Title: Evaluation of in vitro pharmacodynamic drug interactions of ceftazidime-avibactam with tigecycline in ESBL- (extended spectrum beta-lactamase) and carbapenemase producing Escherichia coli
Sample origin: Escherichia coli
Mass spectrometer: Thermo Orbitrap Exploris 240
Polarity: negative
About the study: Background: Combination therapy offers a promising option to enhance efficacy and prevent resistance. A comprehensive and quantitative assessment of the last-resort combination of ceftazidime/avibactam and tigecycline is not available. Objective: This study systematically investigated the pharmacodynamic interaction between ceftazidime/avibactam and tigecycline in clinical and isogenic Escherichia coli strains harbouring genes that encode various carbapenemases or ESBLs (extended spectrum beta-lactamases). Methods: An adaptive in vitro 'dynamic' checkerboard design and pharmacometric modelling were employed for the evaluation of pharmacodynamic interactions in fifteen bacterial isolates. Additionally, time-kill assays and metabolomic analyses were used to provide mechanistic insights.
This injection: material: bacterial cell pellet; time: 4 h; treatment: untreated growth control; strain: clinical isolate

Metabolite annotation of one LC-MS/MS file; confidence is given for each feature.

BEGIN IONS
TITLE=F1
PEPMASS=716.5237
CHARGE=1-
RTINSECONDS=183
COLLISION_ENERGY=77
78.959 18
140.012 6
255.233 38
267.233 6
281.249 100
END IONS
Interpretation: Fragments are those of a phosphatidylethanolamine. Mass fits PE 16:0_18:1, C39H76NO8P, as [M-H]-. Chain lengths come from the fragments; sn-positions and double-bond positions are open.

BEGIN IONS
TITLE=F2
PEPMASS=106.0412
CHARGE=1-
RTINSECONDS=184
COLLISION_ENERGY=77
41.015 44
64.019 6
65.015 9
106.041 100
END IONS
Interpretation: Likely formula C5H5N3 ([M-H]-, ion C5H4N3-).
Possible structures for C5H5N3 [M-H]- (probability): 5-ethynyl-1H-imidazol-2-amine, C#Cc1cnc(N)[nH]1, p=0.11; CC(CC#N)=NC#N (in silico), p=0.04; not listed, p=0.85

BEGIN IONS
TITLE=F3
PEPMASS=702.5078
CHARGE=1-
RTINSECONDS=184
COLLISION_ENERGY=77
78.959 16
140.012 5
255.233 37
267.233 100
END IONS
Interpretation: phosphatidylethanolamine; PE 16:0_17:1; C38H74NO8P; [M-H]-. Chain lengths come from the fragments; sn-positions and double-bond positions are open.

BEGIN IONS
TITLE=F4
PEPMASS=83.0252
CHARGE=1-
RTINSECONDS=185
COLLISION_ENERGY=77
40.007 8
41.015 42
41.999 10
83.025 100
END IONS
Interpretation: Likely formula C3H4N2O ([M-H]-, ion C3H3N2O-).
Possible structures for C3H4N2O [M-H]- (probability): N-cyanoacetamide, CC(=O)NC#N, p=0.25; not listed, p=0.75

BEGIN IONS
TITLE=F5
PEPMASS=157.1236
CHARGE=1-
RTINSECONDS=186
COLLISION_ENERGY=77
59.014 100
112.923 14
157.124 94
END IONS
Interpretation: Likely formula C9H18O2 ([M-H]-, ion C9H17O2-).
Possible structures for C9H18O2 [M-H]- (probability): 3-ethyl-3,4-dimethylpentanoic acid, CCC(C)(CC(=O)O)C(C)C, p=0.04; 3,5,5-trimethyl-hexanoic acid, CC(CC(=O)O)CC(C)(C)C, p=0.04; Heptyl acetate, CCCCCCCOC(C)=O, p=0.04; not listed, p=0.88

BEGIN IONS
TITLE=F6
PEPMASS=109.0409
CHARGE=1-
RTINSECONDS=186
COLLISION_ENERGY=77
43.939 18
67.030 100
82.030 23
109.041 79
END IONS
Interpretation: Ion formula C5H5N2O-; adduct and structure open.

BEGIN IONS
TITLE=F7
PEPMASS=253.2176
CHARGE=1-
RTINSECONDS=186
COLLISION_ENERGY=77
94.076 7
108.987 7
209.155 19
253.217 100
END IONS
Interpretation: Ion formula C16H29O2-; adduct and structure open. Possibly formed in the source.

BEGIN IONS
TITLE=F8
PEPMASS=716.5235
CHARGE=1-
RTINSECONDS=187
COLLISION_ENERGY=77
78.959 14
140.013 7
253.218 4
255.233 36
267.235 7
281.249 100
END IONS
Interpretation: [M-H]- of PE 16:0_18:1, C39H76NO8P (rule-based lipid annotation).

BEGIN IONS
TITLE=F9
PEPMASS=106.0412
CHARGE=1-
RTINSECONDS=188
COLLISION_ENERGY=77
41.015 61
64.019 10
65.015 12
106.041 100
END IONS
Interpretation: Likely formula C5H5N3 ([M-H]-, ion C5H4N3-).
Possible structures for C5H5N3 [M-H]- (probability): 5-ethynyl-1H-imidazol-2-amine, C#Cc1cnc(N)[nH]1, p=0.11; CC(CC#N)=NC#N (in silico), p=0.04; not listed, p=0.85

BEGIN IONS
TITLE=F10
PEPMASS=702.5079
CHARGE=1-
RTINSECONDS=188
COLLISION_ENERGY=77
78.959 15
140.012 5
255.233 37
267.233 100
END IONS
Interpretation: PE 16:0_17:1, C38H74NO8P, [M-H]-; phosphatidylethanolamine by its class-specific fragments. Double-bond positions are not determined.

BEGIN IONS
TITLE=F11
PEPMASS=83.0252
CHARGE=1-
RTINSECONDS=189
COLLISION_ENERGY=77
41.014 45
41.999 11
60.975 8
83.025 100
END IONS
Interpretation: Ion formula C3H3N2O-; adduct and structure open.
Possible structures for C3H4N2O [M-H]- (probability): 1,3-Dihydroimidazol-2-one, O=c1[nH]cc[nH]1, p=0.28; Cyanoacetamide, N#CCC(N)=O, p=0.05; 4H-1,3-oxazol-5-imine, N=C1CN=CO1, p=0.05; not listed, p=0.62

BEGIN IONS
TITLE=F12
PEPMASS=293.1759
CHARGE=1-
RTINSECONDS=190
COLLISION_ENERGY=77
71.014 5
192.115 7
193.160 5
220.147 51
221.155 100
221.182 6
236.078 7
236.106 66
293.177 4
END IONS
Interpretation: Unassigned.

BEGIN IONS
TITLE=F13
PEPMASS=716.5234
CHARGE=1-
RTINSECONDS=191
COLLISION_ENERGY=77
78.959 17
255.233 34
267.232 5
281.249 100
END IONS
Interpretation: [M-H]- of PE 16:0_18:1, C39H76NO8P (rule-based lipid annotation). Chain lengths come from the fragments; sn-positions and double-bond positions are open.

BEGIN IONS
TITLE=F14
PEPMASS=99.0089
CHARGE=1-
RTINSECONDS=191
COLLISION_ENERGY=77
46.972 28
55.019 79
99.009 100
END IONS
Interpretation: Likely formula C4H4O3 ([M-H]-, ion C4H3O3-).
Possible structures for C4H4O3 [M-H]- (probability): Succinic anhydride, O=C1CCC(=O)O1, p=0.08; O=C(O)C1=CC1O (in silico), p=0.03; O=C(O)C1C2OC21 (in silico), p=0.03; not listed, p=0.86

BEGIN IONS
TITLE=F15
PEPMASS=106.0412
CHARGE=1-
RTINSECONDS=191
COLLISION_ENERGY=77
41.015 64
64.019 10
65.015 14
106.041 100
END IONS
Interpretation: Likely formula C5H5N3 ([M-H]-, ion C5H4N3-).
Possible structures for C5H5N3 [M-H]- (probability): 5-ethynyl-1H-imidazol-2-amine, C#Cc1cnc(N)[nH]1, p=0.11; CC(CC#N)=NC#N (in silico), p=0.04; not listed, p=0.85

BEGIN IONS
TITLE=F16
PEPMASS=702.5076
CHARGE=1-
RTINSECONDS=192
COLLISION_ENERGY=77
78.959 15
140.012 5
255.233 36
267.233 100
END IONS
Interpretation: Level 3: PE 16:0_17:1 | C38H74NO8P | [M-H]-.

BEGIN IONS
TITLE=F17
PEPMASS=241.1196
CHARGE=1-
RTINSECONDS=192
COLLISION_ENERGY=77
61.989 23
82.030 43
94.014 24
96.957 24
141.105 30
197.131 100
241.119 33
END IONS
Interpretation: Ion formula C11H17N2O4-; adduct and structure open. Likely class: Carboxylic acids and derivatives.

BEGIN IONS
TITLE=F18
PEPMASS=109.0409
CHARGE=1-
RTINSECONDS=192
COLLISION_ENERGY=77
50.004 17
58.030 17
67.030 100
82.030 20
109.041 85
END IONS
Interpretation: Ion formula C5H5N2O-; adduct and structure open.

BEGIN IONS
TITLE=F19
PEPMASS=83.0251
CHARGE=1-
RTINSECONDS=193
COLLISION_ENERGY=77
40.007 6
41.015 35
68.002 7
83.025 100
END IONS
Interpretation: Likely formula C3H4N2O ([M-H]-, ion C3H3N2O-).
Possible structures for C3H4N2O [M-H]- (probability): N-cyanoacetamide, CC(=O)NC#N, p=0.43; not listed, p=0.57

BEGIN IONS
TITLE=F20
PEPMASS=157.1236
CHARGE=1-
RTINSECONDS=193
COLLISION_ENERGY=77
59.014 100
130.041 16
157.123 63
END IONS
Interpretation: Likely formula C9H18O2 ([M-H]-, ion C9H17O2-).
Possible structures for C9H18O2 [M-H]- (probability): 3,5,5-trimethyl-hexanoic acid, CC(CC(=O)O)CC(C)(C)C, p=0.10; not listed, p=0.90

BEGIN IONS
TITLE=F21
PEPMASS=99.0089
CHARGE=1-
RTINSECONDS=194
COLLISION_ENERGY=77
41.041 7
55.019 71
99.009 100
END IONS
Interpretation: Likely formula C4H4O3 ([M-H]-, ion C4H3O3-).
Possible structures for C4H4O3 [M-H]- (probability): Succinic anhydride, O=C1CCC(=O)O1, p=0.16; O=C(O)C1=CC1O (in silico), p=0.03; O=C(O)C1C2OC21 (in silico), p=0.03; not listed, p=0.78

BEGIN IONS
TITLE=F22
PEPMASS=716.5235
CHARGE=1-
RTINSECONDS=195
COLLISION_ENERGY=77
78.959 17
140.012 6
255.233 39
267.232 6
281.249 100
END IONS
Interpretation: Head-group and chain ions give phosphatidylethanolamine: PE 16:0_18:1, C39H76NO8P, [M-H]-.

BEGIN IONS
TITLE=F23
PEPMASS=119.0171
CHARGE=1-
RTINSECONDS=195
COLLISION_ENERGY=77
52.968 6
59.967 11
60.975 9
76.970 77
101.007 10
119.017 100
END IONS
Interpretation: Ion formula probably C4H7O2S-.

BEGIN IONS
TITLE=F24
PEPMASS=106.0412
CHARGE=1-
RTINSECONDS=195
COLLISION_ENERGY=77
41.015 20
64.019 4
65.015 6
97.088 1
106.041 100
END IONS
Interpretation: Ion formula C5H4N3-; adduct and structure open.

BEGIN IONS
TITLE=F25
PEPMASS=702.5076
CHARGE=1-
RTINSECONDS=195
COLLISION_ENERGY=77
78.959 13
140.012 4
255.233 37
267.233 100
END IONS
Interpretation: Level 3: PE 16:0_17:1 | C38H74NO8P | [M-H]-.

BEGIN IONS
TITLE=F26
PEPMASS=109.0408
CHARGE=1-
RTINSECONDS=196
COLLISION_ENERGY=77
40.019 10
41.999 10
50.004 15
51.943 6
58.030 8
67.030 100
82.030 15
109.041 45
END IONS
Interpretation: Ion formula C5H5N2O-; adduct and structure open.

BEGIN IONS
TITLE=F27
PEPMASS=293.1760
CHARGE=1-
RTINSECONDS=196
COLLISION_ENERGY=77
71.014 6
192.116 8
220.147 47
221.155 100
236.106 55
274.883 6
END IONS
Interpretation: No confident match or formula.

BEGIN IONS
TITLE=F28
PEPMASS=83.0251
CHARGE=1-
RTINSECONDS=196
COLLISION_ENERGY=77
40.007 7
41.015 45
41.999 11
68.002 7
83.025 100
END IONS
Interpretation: Likely formula C3H4N2O ([M-H]-, ion C3H3N2O-).
Possible structures for C3H4N2O [M-H]- (probability): N-cyanoacetamide, CC(=O)NC#N, p=0.43; not listed, p=0.57

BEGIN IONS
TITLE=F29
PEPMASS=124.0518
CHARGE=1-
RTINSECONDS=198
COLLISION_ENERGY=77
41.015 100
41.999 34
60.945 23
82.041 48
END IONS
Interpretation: Likely formula C5H7N3O ([M-H]-, ion C5H6N3O-).
Possible structures for C5H7N3O [M-H]- (probability): CC1=NC(=N)NC(=O)C1 (in silico), p=0.06; 6-amino-2-imino-3H-pyridin-4-ol, N=C1CC(O)=CC(N)=N1, p=0.04; not listed, p=0.90

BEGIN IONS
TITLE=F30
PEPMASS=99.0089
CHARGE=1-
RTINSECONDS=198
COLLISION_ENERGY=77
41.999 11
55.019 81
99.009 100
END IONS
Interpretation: Likely formula C4H4O3 ([M-H]-, ion C4H3O3-).
Possible structures for C4H4O3 [M-H]- (probability): Succinic anhydride, O=C1CCC(=O)O1, p=0.33; 4-oxobut-3-enoic acid, O=C=CCC(=O)O, p=0.05; 3-methyloxirene-2-carboxylic acid, CC1=C(C(=O)O)O1, p=0.04; 2H-oxete-3-carboxylic acid, O=C(O)C1=COC1, p=0.04; not listed, p=0.54
